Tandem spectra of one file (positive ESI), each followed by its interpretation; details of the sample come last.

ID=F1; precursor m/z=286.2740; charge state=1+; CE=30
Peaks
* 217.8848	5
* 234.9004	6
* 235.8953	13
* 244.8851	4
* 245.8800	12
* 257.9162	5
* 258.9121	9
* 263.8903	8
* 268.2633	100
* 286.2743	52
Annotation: Ion formula C17H36NO2+; adduct and structure open. tR 4.9 min.
Annotated peaks: 286.2743: precursor; 268.2633: C17H34NO+ loss of H2O

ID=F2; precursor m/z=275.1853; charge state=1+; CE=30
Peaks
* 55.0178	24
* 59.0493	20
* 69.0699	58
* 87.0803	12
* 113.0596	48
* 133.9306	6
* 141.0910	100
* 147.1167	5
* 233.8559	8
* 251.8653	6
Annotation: Ion C14H27O5+, likely [M+H]+ of C14H26O5; structure open. tR 5.0 min.
Annotated peaks: 147.1167: C11H15+; 141.0910: C8H13O2+; 113.0596: C6H9O2+; 87.0803: C5H11O+; 69.0699: C5H9+; 59.0493: C3H7O+; 55.0178: C3H3O+

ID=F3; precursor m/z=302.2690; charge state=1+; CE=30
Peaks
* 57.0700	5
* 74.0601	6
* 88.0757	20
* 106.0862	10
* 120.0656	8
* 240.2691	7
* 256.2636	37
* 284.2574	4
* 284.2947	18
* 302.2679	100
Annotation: Ion C17H36NO3+, likely [M+H]+ of C17H35NO3; structure open. tR 5.0 min.
Annotated peaks: 302.2679: precursor; 284.2574: C17H34NO2+ loss of H2O; 256.2636: C16H34NO+ loss of CH2O2; 240.2691: C16H34N+ loss of CH2O3; 120.0656: C4H10NO3+; 106.0862: C4H12NO2+; 88.0757: C4H10NO+; 74.0601: C3H8NO+; 57.0700: C4H9+

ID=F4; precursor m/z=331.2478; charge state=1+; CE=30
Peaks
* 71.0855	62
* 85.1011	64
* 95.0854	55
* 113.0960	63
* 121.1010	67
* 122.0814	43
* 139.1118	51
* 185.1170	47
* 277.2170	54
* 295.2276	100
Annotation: Ion C18H35O5+, likely [M+H]+ of C18H34O5; structure open. Class: Fatty Acyls. tR 5.0 min.
Annotated peaks: 295.2276: C18H31O3+ loss of 2 H2O; 277.2170: C18H29O2+ loss of 3 H2O; 185.1170: C10H17O3+; 139.1118: C9H15O+; 121.1010: C9H13+; 113.0960: C7H13O+; 95.0854: C7H11+; 85.1011: C6H13+; 71.0855: C5H11+

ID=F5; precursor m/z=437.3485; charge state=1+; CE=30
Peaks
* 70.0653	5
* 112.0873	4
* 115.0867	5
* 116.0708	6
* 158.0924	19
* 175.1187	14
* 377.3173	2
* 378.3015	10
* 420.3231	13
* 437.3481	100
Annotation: Ion C24H45N4O3+, likely [M+H]+ of C24H44N4O3; structure open. tR 5.0 min.
Annotated peaks: 437.3481: precursor; 420.3231: C24H42N3O3+ loss of NH3; 175.1187: C6H15N4O2+; 158.0924: C6H12N3O2+; 116.0708: C5H10NO2+; 115.0867: C5H11N2O+; 112.0873: C5H10N3+; 70.0653: C4H8N+

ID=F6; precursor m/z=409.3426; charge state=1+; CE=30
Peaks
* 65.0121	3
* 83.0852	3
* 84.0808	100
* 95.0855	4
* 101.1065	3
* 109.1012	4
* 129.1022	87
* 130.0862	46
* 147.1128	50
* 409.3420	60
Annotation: C24H44N2O3, seen as [M+H]+: FA 18:2 amide of lysine. tR 5.0 min.
Annotated peaks: 409.3420: precursor; 147.1128: C6H15N2O2+; 130.0862: C6H12NO2+; 129.1022: C6H13N2O+; 109.1012: C8H13+; 101.1065: C5H13N2+; 95.0855: C7H11+; 84.0808: C5H10N+; 83.0852: C6H11+

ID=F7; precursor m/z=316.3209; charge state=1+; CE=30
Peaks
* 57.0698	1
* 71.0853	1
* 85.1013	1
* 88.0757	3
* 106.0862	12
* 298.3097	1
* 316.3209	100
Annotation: Ion formula C19H42NO2+; adduct and structure open. tR 5.1 min.
Annotated peaks: 316.3209: precursor; 298.3097: C19H40NO+ loss of H2O; 85.1013: C6H13+; 71.0853: C5H11+; 57.0698: C4H9+

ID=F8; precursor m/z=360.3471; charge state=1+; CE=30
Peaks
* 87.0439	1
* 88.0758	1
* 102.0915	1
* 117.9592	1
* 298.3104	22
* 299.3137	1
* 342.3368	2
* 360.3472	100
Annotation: Ion C21H46NO3+, likely [M+H]+ of C21H45NO3; structure open. tR 5.1 min.
Chance of each structure for C21H45NO3 [M+H]+: 21% CCCCCCCCCCCCCCCN(CCO)CCOCCO (in silico); 79% none of these
Annotated peaks: 360.3472: precursor; 342.3368: C21H44NO2+ loss of H2O; 298.3104: C19H40NO+ loss of C2H6O2; 88.0758: C4H10NO+

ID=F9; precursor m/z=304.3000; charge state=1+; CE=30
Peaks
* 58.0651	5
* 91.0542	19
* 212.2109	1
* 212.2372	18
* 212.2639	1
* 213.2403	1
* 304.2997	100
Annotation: Ion formula C21H38N+; adduct and structure open. tR 5.1 min.
Annotated peaks: 304.2997: precursor; 212.2372: C14H30N+ loss of C7H8; 91.0542: C7H7+; 58.0651: C3H8N+

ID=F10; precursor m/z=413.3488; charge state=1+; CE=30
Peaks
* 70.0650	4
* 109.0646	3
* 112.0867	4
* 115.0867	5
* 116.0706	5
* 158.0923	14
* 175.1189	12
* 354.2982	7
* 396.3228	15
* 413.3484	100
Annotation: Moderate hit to C16:0 N-Acyl Arginine, C(CCC)CCCCCCCCCCCC(=O)NC(CCCN=C(N)N)C(=O)O; C22H44N4O3 as [M+H]+. The formula is firmer than the structure. Branching and double-bond position are not determined by this spectrum. tR 5.1 min.
Annotated peaks: 413.3484: precursor; 396.3228: C22H42N3O3+ loss of NH3; 175.1189: C6H15N4O2+; 158.0923: C6H12N3O2+; 116.0706: C5H10NO2+; 115.0867: C5H11N2O+; 112.0867: C5H10N3+; 70.0650: C4H8N+

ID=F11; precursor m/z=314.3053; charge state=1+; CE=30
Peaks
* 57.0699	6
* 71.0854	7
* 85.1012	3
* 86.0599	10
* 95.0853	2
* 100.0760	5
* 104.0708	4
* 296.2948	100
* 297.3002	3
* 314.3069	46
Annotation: Ion C19H40NO2+, likely [M+H]+ of C19H39NO2; structure open. tR 5.1 min.
Annotated peaks: 314.3069: precursor; 296.2948: C19H38NO+ loss of H2O; 100.0760: C5H10NO+; 86.0599: C4H8NO+; 71.0854: C5H11+; 57.0699: C4H9+

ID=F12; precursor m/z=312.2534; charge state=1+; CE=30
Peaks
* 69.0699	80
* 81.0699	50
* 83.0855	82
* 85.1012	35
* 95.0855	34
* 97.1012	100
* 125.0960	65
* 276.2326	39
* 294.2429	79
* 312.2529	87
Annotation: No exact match. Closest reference: 12-Hydroxy lauric acid, O=C(O)CCCCCCCCCCCO ([M+H-H2O]+ 199.1693), shifted by +113.0841 (+C6H11NO). That gives C18H34NO3+. The formula is firmer than the structure. tR 5.2 min.
Annotated peaks: 312.2529: precursor; 294.2429: C18H32NO2+ loss of H2O; 276.2326: C18H30NO+ loss of 2 H2O; 125.0960: C8H13O+; 97.1012: C7H13+; 95.0855: C7H11+; 85.1012: C6H13+; 83.0855: C6H11+; 81.0699: C6H9+; 69.0699: C5H9+

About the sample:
Species: Lacticaseibacillus casei
MS platform: Thermo Orbitrap Exploris 120
Dose: 1.5 mM
Medium: MRS
Method: positive ion mode, reversed phase
Time: 2 hours
Material: bacterial cells
Treatment: hydrogen peroxide oxidative stress
Genotype: wild type
Dataset: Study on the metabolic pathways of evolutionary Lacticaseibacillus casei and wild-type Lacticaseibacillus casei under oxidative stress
